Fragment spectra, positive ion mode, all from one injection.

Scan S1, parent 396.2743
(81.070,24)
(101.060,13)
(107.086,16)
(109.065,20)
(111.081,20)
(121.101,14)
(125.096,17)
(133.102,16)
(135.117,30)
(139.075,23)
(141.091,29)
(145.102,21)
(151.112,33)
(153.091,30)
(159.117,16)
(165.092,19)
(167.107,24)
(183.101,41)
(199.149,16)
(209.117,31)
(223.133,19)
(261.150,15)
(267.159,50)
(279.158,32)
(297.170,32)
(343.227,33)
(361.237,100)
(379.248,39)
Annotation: C22H38NO5+; most likely C22H34O5 as [M+NH4]+. No structure assigned. Estimated probability 0.98. RT 6.4 min.
Peak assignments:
379.248 C22H35O5+ (loss of NH3)
361.237 C22H33O4+ (loss of H2O + NH3)
343.227 C22H31O3+ (loss of 2 H2O + NH3)
297.170 C16H25O5+ (loss of C6H13N)
267.159 C15H23O4+
223.133 C13H19O3+
209.117 C12H17O3+
199.149 C15H19+
183.101 C10H15O3+
167.107 C10H15O2+
165.092 C10H13O2+
159.117 C12H15+
153.091 C9H13O2+
151.112 C10H15O+
145.102 C11H13+
141.091 C8H13O2+
139.075 C8H11O2+
135.117 C10H15+
133.102 C10H13+
125.096 C8H13O+
111.081 C7H11O+
109.065 C7H9O+
107.086 C8H11+
101.060 C5H9O2+
81.070 C6H9+

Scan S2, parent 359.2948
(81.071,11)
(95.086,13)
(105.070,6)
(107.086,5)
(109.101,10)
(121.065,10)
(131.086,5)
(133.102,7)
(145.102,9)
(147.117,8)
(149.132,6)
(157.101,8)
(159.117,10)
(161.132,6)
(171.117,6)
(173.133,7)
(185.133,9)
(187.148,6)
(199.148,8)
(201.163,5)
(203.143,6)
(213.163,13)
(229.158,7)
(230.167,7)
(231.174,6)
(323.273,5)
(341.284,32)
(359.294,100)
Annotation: Composition C24H39O2+; not identified further. Estimated probability 1.00. RT 6.6 min.
Peak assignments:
359.294 C24H39O2+ (precursor)
341.284 C24H37O+ (loss of H2O)
323.273 C24H35+ (loss of 2 H2O)
231.174 C16H23O+
230.167 C16H22O+•
229.158 C16H21O+
213.163 C16H21+
203.143 C14H19O+
201.163 C15H21+
199.148 C15H19+
187.148 C14H19+
185.133 C14H17+
173.133 C13H17+
171.117 C13H15+
161.132 C12H17+
159.117 C12H15+
157.101 C12H13+
149.132 C11H17+
147.117 C11H15+
145.102 C11H13+
133.102 C10H13+
131.086 C10H11+
121.065 C8H9O+
109.101 C8H13+
107.086 C8H11+
105.070 C8H9+
95.086 C7H11+
81.071 C6H9+
Chance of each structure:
CC(CCCO)C1CCC2=C3CCC4CC(O)CCC4(C)C3CC(O)C21C as [M+H-H2O]+ 0.17
5beta-Cholane-3alpha,7alpha,12alpha,24-tetrol, CC(CCCO)C1CCC2C3C(O)CC4CC(O)CCC4(C)C3CC(O)C12C as [M+H-2H2O]+ 0.07
something else 0.76

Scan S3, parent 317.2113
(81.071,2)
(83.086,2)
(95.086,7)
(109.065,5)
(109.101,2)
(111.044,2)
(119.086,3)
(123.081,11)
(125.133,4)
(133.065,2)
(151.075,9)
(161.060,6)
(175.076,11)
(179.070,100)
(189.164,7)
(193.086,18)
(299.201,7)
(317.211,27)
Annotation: Composition C20H29O3+; not identified further. Estimated probability 1.00. RT 7.2 min.
Peak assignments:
317.211 C20H29O3+ (precursor)
299.201 C20H27O2+ (loss of H2O)
193.086 C11H13O3+
189.164 C14H21+
179.070 C10H11O3+
175.076 C11H11O2+
161.060 C10H9O2+
151.075 C9H11O2+
123.081 C8H11O+
109.065 C7H9O+
95.086 C7H11+

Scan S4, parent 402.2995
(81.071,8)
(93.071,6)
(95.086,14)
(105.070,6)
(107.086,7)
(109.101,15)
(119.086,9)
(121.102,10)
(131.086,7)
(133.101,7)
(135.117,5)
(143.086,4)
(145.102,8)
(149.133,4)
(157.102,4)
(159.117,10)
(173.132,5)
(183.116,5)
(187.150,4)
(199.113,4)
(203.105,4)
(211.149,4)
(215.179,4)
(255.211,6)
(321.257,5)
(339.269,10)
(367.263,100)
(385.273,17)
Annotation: Composition C25H40NO3+; not identified further. Estimated probability 0.99. RT 7.9 min.
Peak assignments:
385.273 C25H37O3+ (loss of NH3)
367.263 C25H35O2+ (loss of H2O + NH3)
339.269 C24H35O+ (loss of CH5NO2)
321.257 C24H33+ (loss of CH7NO3)
255.211 C19H27+
211.149 C16H19+
159.117 C12H15+
157.102 C12H13+
145.102 C11H13+
143.086 C11H11+
135.117 C10H15+
133.101 C10H13+
131.086 C10H11+
119.086 C9H11+
109.101 C8H13+
107.086 C8H11+
105.070 C8H9+
95.086 C7H11+
93.071 C7H9+
81.071 C6H9+

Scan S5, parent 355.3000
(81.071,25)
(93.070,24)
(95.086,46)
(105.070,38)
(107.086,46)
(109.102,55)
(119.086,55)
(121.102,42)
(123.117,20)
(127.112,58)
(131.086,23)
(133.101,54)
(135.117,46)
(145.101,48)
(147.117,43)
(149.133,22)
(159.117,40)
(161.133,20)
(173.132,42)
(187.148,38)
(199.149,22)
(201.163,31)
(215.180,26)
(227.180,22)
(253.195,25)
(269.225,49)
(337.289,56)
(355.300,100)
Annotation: Composition C25H39O+; not identified further. Estimated probability 1.00. RT 6.2 min.
Peak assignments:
355.300 C25H39O+ (precursor)
337.289 C25H37+ (loss of H2O)
253.195 C19H25+
227.180 C17H23+
215.180 C16H23+
201.163 C15H21+
199.149 C15H19+
187.148 C14H19+
173.132 C13H17+
161.133 C12H17+
159.117 C12H15+
149.133 C11H17+
147.117 C11H15+
145.101 C11H13+
135.117 C10H15+
133.101 C10H13+
131.086 C10H11+
127.112 C8H15O+
123.117 C9H15+
119.086 C9H11+
109.102 C8H13+
107.086 C8H11+
105.070 C8H9+
95.086 C7H11+
93.070 C7H9+
81.071 C6H9+

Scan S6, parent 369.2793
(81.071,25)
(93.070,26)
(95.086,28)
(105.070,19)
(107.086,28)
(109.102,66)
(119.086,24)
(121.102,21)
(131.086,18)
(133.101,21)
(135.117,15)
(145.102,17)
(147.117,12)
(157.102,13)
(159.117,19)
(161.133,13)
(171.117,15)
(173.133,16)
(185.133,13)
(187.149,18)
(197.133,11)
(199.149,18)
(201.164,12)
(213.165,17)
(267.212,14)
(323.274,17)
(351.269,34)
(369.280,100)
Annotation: Composition C25H37O2+; not identified further. Estimated probability 1.00. RT 7.4 min.
Peak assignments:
369.280 C25H37O2+ (precursor)
351.269 C25H35O+ (loss of H2O)
323.274 C24H35+ (loss of CH2O2)
267.212 C20H27+
213.165 C16H21+
201.164 C15H21+
199.149 C15H19+
197.133 C15H17+
187.149 C14H19+
185.133 C14H17+
173.133 C13H17+
171.117 C13H15+
161.133 C12H17+
159.117 C12H15+
157.102 C12H13+
147.117 C11H15+
145.102 C11H13+
135.117 C10H15+
133.101 C10H13+
131.086 C10H11+
119.086 C9H11+
109.102 C8H13+
107.086 C8H11+
105.070 C8H9+
95.086 C7H11+
93.070 C7H9+
81.071 C6H9+

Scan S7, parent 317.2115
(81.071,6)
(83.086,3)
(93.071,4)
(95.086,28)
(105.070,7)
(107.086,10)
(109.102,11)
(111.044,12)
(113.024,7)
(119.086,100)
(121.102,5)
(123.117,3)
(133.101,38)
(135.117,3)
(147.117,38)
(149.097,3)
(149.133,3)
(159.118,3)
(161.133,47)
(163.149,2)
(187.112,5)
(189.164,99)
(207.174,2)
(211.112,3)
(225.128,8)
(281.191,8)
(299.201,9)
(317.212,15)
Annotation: Composition C20H29O3+; not identified further. Estimated probability 1.00. RT 6.7 min.
Peak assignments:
317.212 C20H29O3+ (precursor)
299.201 C20H27O2+ (loss of H2O)
281.191 C20H25O+ (loss of 2 H2O)
189.164 C14H21+
187.112 C13H15O+
161.133 C12H17+
147.117 C11H15+
133.101 C10H13+
119.086 C9H11+
113.024 C5H5O3+
111.044 C6H7O2+
109.102 C8H13+
107.086 C8H11+
105.070 C8H9+
95.086 C7H11+
81.071 C6H9+

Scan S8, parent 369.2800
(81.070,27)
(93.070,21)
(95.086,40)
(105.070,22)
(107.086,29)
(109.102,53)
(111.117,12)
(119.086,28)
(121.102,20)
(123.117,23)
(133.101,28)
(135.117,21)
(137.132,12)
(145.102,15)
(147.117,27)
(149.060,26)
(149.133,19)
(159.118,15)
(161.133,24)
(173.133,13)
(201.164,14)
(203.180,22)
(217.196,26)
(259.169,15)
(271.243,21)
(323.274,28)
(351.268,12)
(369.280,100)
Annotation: Composition C25H37O2+; not identified further. Estimated probability 1.00. RT 6.9 min.
Peak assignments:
369.280 C25H37O2+ (precursor)
351.268 C25H35O+ (loss of H2O)
323.274 C24H35+ (loss of CH2O2)
271.243 C20H31+ (loss of C5H6O2)
259.169 C17H23O2+
217.196 C16H25+
203.180 C15H23+
201.164 C15H21+
173.133 C13H17+
161.133 C12H17+
159.118 C12H15+
149.133 C11H17+
149.060 C9H9O2+
147.117 C11H15+
145.102 C11H13+
137.132 C10H17+
135.117 C10H15+
133.101 C10H13+
123.117 C9H15+
119.086 C9H11+
111.117 C8H15+
109.102 C8H13+
107.086 C8H11+
105.070 C8H9+
95.086 C7H11+
93.070 C7H9+
81.070 C6H9+

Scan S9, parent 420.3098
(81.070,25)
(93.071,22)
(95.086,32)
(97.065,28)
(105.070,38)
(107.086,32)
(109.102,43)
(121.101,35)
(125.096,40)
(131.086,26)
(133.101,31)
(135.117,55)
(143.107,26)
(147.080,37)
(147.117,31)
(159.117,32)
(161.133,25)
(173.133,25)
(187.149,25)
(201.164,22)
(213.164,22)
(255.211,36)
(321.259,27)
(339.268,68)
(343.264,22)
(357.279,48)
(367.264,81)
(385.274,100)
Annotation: C25H42NO4+; most likely C25H38O4 as [M+NH4]+. No structure assigned. Estimated probability 0.91. RT 6.5 min.
Peak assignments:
385.274 C25H37O3+ (loss of H2O + NH3)
367.264 C25H35O2+ (loss of 2 H2O + NH3)
357.279 C24H37O2+ (loss of CH5NO2)
343.264 C23H35O2+ (loss of C2H7NO2)
339.268 C24H35O+ (loss of CH7NO3)
321.259 C24H33+ (loss of CH9NO4)
255.211 C19H27+
213.164 C16H21+
201.164 C15H21+
187.149 C14H19+
173.133 C13H17+
161.133 C12H17+
159.117 C12H15+
147.117 C11H15+
147.080 C10H11O+
143.107 C8H15O2+
135.117 C10H15+
133.101 C10H13+
131.086 C10H11+
125.096 C8H13O+
109.102 C8H13+
107.086 C8H11+
105.070 C8H9+
97.065 C6H9O+
95.086 C7H11+
93.071 C7H9+
81.070 C6H9+

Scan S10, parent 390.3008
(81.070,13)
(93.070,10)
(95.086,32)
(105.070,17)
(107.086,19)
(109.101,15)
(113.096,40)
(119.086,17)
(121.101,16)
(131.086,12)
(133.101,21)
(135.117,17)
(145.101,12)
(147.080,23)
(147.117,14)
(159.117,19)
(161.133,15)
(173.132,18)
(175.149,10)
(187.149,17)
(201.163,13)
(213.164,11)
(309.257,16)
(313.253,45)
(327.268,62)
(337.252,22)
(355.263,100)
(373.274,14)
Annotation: Composition C24H40NO3+; not identified further. Likely class: Steroids and steroid derivatives. Estimated probability 0.99. RT 7.3 min.
Peak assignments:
373.274 C24H37O3+ (loss of NH3)
355.263 C24H35O2+ (loss of H2O + NH3)
327.268 C23H35O+ (loss of CH5NO2)
313.253 C22H33O+ (loss of C2H7NO2)
213.164 C16H21+
201.163 C15H21+
187.149 C14H19+
175.149 C13H19+
173.132 C13H17+
161.133 C12H17+
159.117 C12H15+
147.117 C11H15+
147.080 C10H11O+
145.101 C11H13+
135.117 C10H15+
133.101 C10H13+
131.086 C10H11+
119.086 C9H11+
113.096 C7H13O+
109.101 C8H13+
107.086 C8H11+
105.070 C8H9+
95.086 C7H11+
93.070 C7H9+
81.070 C6H9+

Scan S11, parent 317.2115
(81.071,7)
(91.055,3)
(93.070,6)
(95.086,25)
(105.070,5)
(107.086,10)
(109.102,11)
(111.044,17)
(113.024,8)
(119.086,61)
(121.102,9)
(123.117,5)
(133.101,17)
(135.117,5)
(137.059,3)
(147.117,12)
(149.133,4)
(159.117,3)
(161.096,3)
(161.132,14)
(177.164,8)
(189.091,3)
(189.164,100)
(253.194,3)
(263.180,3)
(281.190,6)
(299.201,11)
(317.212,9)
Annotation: Composition C20H29O3+; not identified further. Estimated probability 1.00. RT 6.9 min.
Peak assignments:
317.212 C20H29O3+ (precursor)
299.201 C20H27O2+ (loss of H2O)
281.190 C20H25O+ (loss of 2 H2O)
189.164 C14H21+
177.164 C13H21+
161.132 C12H17+
147.117 C11H15+
135.117 C10H15+
133.101 C10H13+
123.117 C9H15+
119.086 C9H11+
113.024 C5H5O3+
111.044 C6H7O2+
109.102 C8H13+
107.086 C8H11+
105.070 C8H9+
95.086 C7H11+
93.070 C7H9+
81.071 C6H9+

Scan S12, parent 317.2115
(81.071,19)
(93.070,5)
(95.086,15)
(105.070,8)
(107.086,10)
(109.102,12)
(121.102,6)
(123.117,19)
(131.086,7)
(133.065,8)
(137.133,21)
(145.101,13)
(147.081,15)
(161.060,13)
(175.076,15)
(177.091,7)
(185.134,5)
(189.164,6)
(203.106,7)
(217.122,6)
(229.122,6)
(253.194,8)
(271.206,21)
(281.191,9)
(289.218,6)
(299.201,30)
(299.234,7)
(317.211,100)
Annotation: Composition C20H29O3+; not identified further. Estimated probability 1.00. RT 6.5 min.
Peak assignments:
317.211 C20H29O3+ (precursor)
299.201 C20H27O2+ (loss of H2O)
289.218 C19H29O2+ (loss of CO)
281.191 C20H25O+ (loss of 2 H2O)
271.206 C19H27O+ (loss of CH2O2)
229.122 C15H17O2+ (loss of C5H12O)
217.122 C14H17O2+
189.164 C14H21+
177.091 C11H13O2+
175.076 C11H11O2+
161.060 C10H9O2+
147.081 C10H11O+
145.101 C11H13+
137.133 C10H17+
133.065 C9H9O+
131.086 C10H11+
123.117 C9H15+
109.102 C8H13+
107.086 C8H11+
105.070 C8H9+
95.086 C7H11+
93.070 C7H9+
81.071 C6H9+

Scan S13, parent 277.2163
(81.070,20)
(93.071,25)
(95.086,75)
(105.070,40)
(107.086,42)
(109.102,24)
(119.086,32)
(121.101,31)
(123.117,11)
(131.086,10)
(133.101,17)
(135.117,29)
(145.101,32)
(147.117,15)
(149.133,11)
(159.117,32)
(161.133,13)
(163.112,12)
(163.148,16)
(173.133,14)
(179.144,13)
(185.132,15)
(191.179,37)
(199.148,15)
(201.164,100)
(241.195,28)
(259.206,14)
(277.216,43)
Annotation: Composition C18H29O2+; not identified further. Estimated probability 1.00. RT 6.4 min.
Peak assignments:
277.216 C18H29O2+ (precursor)
259.206 C18H27O+ (loss of H2O)
241.195 C18H25+ (loss of 2 H2O)
201.164 C15H21+ (loss of C3H8O2)
199.148 C15H19+ (loss of C3H10O2)
191.179 C14H23+ (loss of C4H6O2)
179.144 C12H19O+ (loss of C6H10O)
173.133 C13H17+
163.148 C12H19+
163.112 C11H15O+
161.133 C12H17+
159.117 C12H15+
149.133 C11H17+
147.117 C11H15+
145.101 C11H13+
135.117 C10H15+
133.101 C10H13+
131.086 C10H11+
123.117 C9H15+
119.086 C9H11+
109.102 C8H13+
107.086 C8H11+
105.070 C8H9+
95.086 C7H11+
93.071 C7H9+
81.070 C6H9+

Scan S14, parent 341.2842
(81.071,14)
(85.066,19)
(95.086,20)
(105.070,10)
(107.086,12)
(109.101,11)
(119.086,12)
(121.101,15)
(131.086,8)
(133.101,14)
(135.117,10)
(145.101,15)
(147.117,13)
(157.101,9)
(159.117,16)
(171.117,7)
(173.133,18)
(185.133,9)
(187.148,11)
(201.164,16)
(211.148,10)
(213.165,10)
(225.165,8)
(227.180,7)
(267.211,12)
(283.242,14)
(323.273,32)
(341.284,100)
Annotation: Composition C24H37O+; not identified further. Likely class: Steroids and steroid derivatives. Estimated probability 1.00. RT 7.7 min.
Peak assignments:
341.284 C24H37O+ (precursor)
323.273 C24H35+ (loss of H2O)
283.242 C21H31+ (loss of C3H6O)
267.211 C20H27+ (loss of C4H10O)
227.180 C17H23+
225.165 C17H21+
213.165 C16H21+
211.148 C16H19+
201.164 C15H21+
187.148 C14H19+
185.133 C14H17+
173.133 C13H17+
171.117 C13H15+
159.117 C12H15+
157.101 C12H13+
147.117 C11H15+
145.101 C11H13+
135.117 C10H15+
133.101 C10H13+
131.086 C10H11+
119.086 C9H11+
109.101 C8H13+
107.086 C8H11+
105.070 C8H9+
95.086 C7H11+
85.066 C5H9O+
81.071 C6H9+

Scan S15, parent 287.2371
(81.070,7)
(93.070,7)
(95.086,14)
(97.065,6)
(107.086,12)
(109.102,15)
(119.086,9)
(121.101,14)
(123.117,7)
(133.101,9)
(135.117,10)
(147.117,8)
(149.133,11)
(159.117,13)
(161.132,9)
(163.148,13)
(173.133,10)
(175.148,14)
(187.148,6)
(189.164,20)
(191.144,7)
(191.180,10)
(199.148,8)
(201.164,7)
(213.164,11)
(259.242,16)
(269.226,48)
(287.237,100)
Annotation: Composition C20H31O+; not identified further. Estimated probability 1.00. RT 8.4 min.
Peak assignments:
287.237 C20H31O+ (precursor)
269.226 C20H29+ (loss of H2O)
259.242 C19H31+ (loss of CO)
213.164 C16H21+ (loss of C4H10O)
201.164 C15H21+ (loss of C5H10O)
199.148 C15H19+ (loss of C5H12O)
191.180 C14H23+ (loss of C6H8O)
191.144 C13H19O+ (loss of C7H12)
189.164 C14H21+ (loss of C6H10O)
187.148 C14H19+
175.148 C13H19+
173.133 C13H17+
163.148 C12H19+
161.132 C12H17+
159.117 C12H15+
149.133 C11H17+
147.117 C11H15+
135.117 C10H15+
133.101 C10H13+
123.117 C9H15+
119.086 C9H11+
109.102 C8H13+
107.086 C8H11+
97.065 C6H9O+
95.086 C7H11+
93.070 C7H9+
81.070 C6H9+

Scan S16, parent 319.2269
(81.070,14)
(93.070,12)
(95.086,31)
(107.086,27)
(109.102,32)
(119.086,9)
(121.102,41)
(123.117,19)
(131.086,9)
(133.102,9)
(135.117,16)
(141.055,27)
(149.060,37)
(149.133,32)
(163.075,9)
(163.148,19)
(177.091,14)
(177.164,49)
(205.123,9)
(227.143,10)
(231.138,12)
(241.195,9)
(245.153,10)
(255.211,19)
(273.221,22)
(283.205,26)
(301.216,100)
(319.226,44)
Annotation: Composition C20H31O3+; not identified further. Estimated probability 1.00. RT 7.0 min.
Peak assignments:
319.226 C20H31O3+ (precursor)
301.216 C20H29O2+ (loss of H2O)
283.205 C20H27O+ (loss of 2 H2O)
273.221 C19H29O+ (loss of CH2O2)
255.211 C19H27+ (loss of CH2O2 + H2O)
245.153 C16H21O2+ (loss of C4H10O)
241.195 C18H25+ (loss of C2H6O3)
231.138 C15H19O2+ (loss of C5H12O)
205.123 C13H17O2+
177.164 C13H21+
177.091 C11H13O2+
163.148 C12H19+
163.075 C10H11O2+
149.133 C11H17+
149.060 C9H9O2+
141.055 C7H9O3+
135.117 C10H15+
133.102 C10H13+
131.086 C10H11+
123.117 C9H15+
119.086 C9H11+
109.102 C8H13+
107.086 C8H11+
95.086 C7H11+
93.070 C7H9+
81.070 C6H9+

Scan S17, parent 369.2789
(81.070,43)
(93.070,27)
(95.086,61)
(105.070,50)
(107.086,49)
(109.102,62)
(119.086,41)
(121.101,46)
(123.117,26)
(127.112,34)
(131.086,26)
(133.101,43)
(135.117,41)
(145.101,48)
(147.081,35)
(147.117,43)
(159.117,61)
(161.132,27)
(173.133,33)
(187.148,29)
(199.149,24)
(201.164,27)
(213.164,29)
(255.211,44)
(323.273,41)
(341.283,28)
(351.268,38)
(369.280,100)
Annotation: Composition C25H37O2+; not identified further. Estimated probability 1.00. RT 6.1 min.
Peak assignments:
369.280 C25H37O2+ (precursor)
351.268 C25H35O+ (loss of H2O)
341.283 C24H37O+ (loss of CO)
323.273 C24H35+ (loss of CH2O2)
255.211 C19H27+
213.164 C16H21+
201.164 C15H21+
199.149 C15H19+
187.148 C14H19+
173.133 C13H17+
161.132 C12H17+
159.117 C12H15+
147.117 C11H15+
147.081 C10H11O+
145.101 C11H13+
135.117 C10H15+
133.101 C10H13+
131.086 C10H11+
127.112 C8H15O+
123.117 C9H15+
119.086 C9H11+
109.102 C8H13+
107.086 C8H11+
105.070 C8H9+
95.086 C7H11+
93.070 C7H9+
81.070 C6H9+

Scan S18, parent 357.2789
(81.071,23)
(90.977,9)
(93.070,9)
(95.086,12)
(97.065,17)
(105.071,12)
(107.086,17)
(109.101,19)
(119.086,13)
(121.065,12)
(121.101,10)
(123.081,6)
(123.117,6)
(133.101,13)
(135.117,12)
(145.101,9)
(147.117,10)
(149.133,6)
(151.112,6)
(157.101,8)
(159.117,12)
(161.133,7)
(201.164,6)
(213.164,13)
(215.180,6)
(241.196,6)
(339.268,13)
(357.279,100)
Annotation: Composition C24H37O2+; not identified further. Likely class: Steroids and steroid derivatives. Estimated probability 0.99. RT 7.7 min.
Peak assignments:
357.279 C24H37O2+ (precursor)
339.268 C24H35O+ (loss of H2O)
241.196 C18H25+
215.180 C16H23+
213.164 C16H21+
201.164 C15H21+
161.133 C12H17+
159.117 C12H15+
157.101 C12H13+
151.112 C10H15O+
149.133 C11H17+
147.117 C11H15+
145.101 C11H13+
135.117 C10H15+
133.101 C10H13+
123.117 C9H15+
123.081 C8H11O+
121.065 C8H9O+
119.086 C9H11+
109.101 C8H13+
107.086 C8H11+
105.071 C8H9+
97.065 C6H9O+
95.086 C7H11+
93.070 C7H9+
81.071 C6H9+
Chance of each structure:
CC(CCC=O)C1CCC2C3CCC4=CC(=O)CCC4(C)C3CCC12C as [M+H]+ 0.18
C=C1CCC(O)CC1=CC=C1CCCC2(C)C1CCC2C(C)CCC=O as [M+H]+ 0.05
CC(C=CC=O)C1CCC2C3CCC4CCCCC4(C=O)C3CCC12C as [M+H]+ 0.05
CC1CCC2(OC1)OC1C3CCC4CC(=O)CCC4(C)C3CCC1(C)C2C as [M+H-H2O]+ 0.04
something else 0.68

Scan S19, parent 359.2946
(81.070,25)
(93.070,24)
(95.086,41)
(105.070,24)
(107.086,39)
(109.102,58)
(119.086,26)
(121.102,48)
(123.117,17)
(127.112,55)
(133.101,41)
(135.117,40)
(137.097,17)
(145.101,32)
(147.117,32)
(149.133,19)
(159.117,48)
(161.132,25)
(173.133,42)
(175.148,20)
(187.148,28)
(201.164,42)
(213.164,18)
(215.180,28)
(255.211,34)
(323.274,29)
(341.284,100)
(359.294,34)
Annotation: Composition C24H39O2+; not identified further. Estimated probability 1.00. RT 6.3 min.
Peak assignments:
359.294 C24H39O2+ (precursor)
341.284 C24H37O+ (loss of H2O)
323.274 C24H35+ (loss of 2 H2O)
255.211 C19H27+
215.180 C16H23+
213.164 C16H21+
201.164 C15H21+
187.148 C14H19+
175.148 C13H19+
173.133 C13H17+
161.132 C12H17+
159.117 C12H15+
149.133 C11H17+
147.117 C11H15+
145.101 C11H13+
137.097 C9H13O+
135.117 C10H15+
133.101 C10H13+
127.112 C8H15O+
123.117 C9H15+
119.086 C9H11+
109.102 C8H13+
107.086 C8H11+
105.070 C8H9+
95.086 C7H11+
93.070 C7H9+
81.070 C6H9+

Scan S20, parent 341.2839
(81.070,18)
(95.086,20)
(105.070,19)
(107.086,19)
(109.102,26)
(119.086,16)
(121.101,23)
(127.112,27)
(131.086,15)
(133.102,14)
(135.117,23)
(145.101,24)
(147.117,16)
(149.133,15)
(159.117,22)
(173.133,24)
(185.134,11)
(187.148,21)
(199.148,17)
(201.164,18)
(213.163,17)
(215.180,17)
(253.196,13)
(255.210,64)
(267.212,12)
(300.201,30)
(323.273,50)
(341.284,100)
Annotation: Composition C24H37O+; not identified further. Likely class: Steroids and steroid derivatives. Estimated probability 1.00. RT 6.1 min.
Peak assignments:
341.284 C24H37O+ (precursor)
323.273 C24H35+ (loss of H2O)
267.212 C20H27+ (loss of C4H10O)
255.210 C19H27+ (loss of C5H10O)
253.196 C19H25+ (loss of C5H12O)
215.180 C16H23+
213.163 C16H21+
201.164 C15H21+
199.148 C15H19+
187.148 C14H19+
185.134 C14H17+
173.133 C13H17+
159.117 C12H15+
149.133 C11H17+
147.117 C11H15+
145.101 C11H13+
135.117 C10H15+
133.102 C10H13+
131.086 C10H11+
127.112 C8H15O+
119.086 C9H11+
109.102 C8H13+
107.086 C8H11+
105.070 C8H9+
95.086 C7H11+
81.070 C6H9+

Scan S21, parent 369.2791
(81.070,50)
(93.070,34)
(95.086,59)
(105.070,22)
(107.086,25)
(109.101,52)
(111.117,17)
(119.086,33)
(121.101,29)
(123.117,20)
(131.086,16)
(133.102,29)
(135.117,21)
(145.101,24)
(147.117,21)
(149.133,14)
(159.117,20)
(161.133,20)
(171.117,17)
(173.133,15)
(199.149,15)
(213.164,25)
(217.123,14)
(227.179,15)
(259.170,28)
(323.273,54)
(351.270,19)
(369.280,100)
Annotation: Composition C25H37O2+; not identified further. Estimated probability 1.00. RT 7.2 min.
Peak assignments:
369.280 C25H37O2+ (precursor)
351.270 C25H35O+ (loss of H2O)
323.273 C24H35+ (loss of CH2O2)
259.170 C17H23O2+
227.179 C17H23+
217.123 C14H17O2+
213.164 C16H21+
199.149 C15H19+
173.133 C13H17+
171.117 C13H15+
161.133 C12H17+
159.117 C12H15+
149.133 C11H17+
147.117 C11H15+
145.101 C11H13+
135.117 C10H15+
133.102 C10H13+
131.086 C10H11+
123.117 C9H15+
119.086 C9H11+
111.117 C8H15+
109.101 C8H13+
107.086 C8H11+
105.070 C8H9+
95.086 C7H11+
93.070 C7H9+
81.070 C6H9+

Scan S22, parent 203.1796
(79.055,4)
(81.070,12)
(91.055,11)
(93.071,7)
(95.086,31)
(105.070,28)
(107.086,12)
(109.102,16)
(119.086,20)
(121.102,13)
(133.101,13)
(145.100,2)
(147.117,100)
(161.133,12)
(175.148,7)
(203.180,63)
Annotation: Composition C15H23+; not identified further. Estimated probability 1.00. RT 6.4 min.
Peak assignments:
203.180 C15H23+ (precursor)
175.148 C13H19+ (loss of C2H4)
161.133 C12H17+ (loss of C3H6)
147.117 C11H15+ (loss of C4H8)
133.101 C10H13+ (loss of C5H10)
119.086 C9H11+ (loss of C6H12)
109.102 C8H13+ (loss of C7H10)
107.086 C8H11+ (loss of C7H12)
105.070 C8H9+ (loss of C7H14)
95.086 C7H11+
93.071 C7H9+
91.055 C7H7+
81.070 C6H9+
79.055 C6H7+

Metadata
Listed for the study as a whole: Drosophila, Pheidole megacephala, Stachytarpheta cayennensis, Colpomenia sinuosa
Mass spectrometer: Q Exactive
Preparation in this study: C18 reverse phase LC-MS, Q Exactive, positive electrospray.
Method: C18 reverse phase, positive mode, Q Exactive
Extract: methanol-water (7:3)
Latitude and longitude as deposited: 21.62 N, 158.01 W
Dataset: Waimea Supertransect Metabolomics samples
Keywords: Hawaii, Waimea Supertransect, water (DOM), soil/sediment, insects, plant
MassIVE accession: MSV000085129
